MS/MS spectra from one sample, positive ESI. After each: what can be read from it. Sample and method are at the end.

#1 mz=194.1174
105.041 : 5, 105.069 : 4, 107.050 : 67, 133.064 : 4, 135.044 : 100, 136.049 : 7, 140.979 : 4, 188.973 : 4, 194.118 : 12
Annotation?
Composition C11H16NO2+; not identified further. Confidence 1.00. Retention 0.3 min.
Fragment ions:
194.118 C11H16NO2+ (precursor)
135.044 C8H7O2+ (loss of C3H9N)
133.064 C9H9O+ (loss of C2H7NO)
107.050 C7H7O+ (loss of C4H9NO)
Structure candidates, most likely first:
(4-carboxyphenyl)methyl-trimethylazanium, C[N+](C)(C)Cc1ccc(C(=O)O)cc1 as [M]+ (14%)
2-phenyl-2-(trimethylazaniumyl)acetate, C[N+](C)(C)C(C(=O)[O-])c1ccccc1 as [M+H]+ (3%)
C[N+](C)(C)CC(=O)c1ccc(O)cc1 as [M]+ (in silico) (3%)
something else (80%)

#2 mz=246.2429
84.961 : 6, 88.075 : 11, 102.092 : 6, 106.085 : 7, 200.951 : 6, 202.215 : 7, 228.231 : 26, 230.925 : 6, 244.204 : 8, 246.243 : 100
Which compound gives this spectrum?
Likely formula C14H31NO2 ([M+H]+, ion C14H32NO2+). Confidence 0.91. Retention 4.5 min.
Fragment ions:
246.243 C14H32NO2+ (precursor)
228.231 C14H30NO+ (loss of H2O)
202.215 C12H28NO+ (loss of C2H4O)
106.085 C4H12NO2+
102.092 C5H12NO+
88.075 C4H10NO+
Structure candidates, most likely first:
2-[decyl(2-hydroxyethyl)amino]ethanol, CCCCCCCCCCN(CCO)CCO as [M+H]+ (34%)
Myristic acid, CCCCCCCCCCCCCC(=O)O as [M+NH4]+ (31%)
something else (35%)

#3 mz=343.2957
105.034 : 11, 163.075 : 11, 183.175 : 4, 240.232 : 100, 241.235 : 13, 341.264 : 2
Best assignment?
Composition C19H39N2O3+; not identified further. Class: Carboxylic acids and derivatives. Confidence 1.00. Retention 5.1 min.
Fragment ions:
240.232 C15H30NO+
183.175 C12H23O+
163.075 C10H11O2+
105.034 C7H5O+

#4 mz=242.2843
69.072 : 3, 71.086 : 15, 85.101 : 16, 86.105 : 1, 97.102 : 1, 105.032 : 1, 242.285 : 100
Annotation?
Composition C16H36N+; not identified further. Class: Organonitrogen compounds. Confidence 1.00. Retention 6.7 min.
Fragment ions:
242.285 C16H36N+ (precursor)
97.102 C7H13+
85.101 C6H13+
71.086 C5H11+
69.072 C5H9+

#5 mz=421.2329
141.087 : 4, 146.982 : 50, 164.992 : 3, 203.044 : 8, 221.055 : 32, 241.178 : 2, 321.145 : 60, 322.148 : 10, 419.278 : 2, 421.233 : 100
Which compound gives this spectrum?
Likely formula C18H39O7P ([M+Na]+, ion C18H39NaO7P+). Class: Organic phosphoric acids and derivatives. Confidence 1.00. Retention 6.8 min.
Fragment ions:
421.233 C18H39NaO7P+ (precursor)
321.145 C12H27NaO6P+
203.044 C6H13NaO4P+
164.992 C2H7NaO5P+
146.982 C2H5NaO4P+
141.087 C6H14NaO2+
Structure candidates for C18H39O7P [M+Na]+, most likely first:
Tri(butoxyethyl)phosphate, CCCCOCCOP(=O)(OCCOCCCC)OCCOCCCC (17%)
something else (83%)

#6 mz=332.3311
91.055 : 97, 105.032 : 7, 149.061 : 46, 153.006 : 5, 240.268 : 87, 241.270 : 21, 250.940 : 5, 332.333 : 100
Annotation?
Composition C23H42N+; not identified further. Class: Benzene and substituted derivatives. Confidence 1.00. Retention 7.2 min.
Fragment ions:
332.333 C23H42N+ (precursor)
240.268 C16H34N+ (loss of C7H8)
91.055 C7H7+

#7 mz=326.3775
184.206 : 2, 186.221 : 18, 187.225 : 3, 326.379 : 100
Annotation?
Didecyl-dimethylammonium, CCCCCCCCCC[N+](C)(C)CCCCCCCCCC or a close isomer (C22H48N, [M]+). Class: Organonitrogen compounds. Confidence 0.96. Retention 7.5 min.
Fragment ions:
326.379 C22H48N+ (precursor)
186.221 C12H28N+
184.206 C12H26N+
Structure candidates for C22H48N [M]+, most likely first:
Didecyl-dimethylammonium, CCCCCCCCCC[N+](C)(C)CCCCCCCCCC (96%)
something else (4%)

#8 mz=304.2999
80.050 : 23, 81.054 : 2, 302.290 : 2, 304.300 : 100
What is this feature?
Composition C21H38N+; not identified further. Class: Pyridines and derivatives. Confidence 1.00. Retention 7.6 min.
Fragment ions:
304.300 C21H38N+ (precursor)
80.050 C5H6N+

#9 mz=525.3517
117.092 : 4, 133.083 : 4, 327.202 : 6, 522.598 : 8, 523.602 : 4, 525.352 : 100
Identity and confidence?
Unassigned. Retention 7.6 min.

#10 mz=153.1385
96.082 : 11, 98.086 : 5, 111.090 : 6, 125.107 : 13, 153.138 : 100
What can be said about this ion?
Composition C9H17N2+; not identified further. Class: Azepanes. Confidence 1.00. Retention 12.0 min.
Fragment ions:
153.138 C9H17N2+ (precursor)
125.107 C7H13N2+ (loss of C2H4)
111.090 C6H11N2+ (loss of C3H6)
96.082 C6H10N+ (loss of C3H7N)

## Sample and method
Mass spectrometer: impact
Run type: blank
Method: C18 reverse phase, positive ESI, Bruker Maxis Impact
Title: SEED Grants - - Fecal
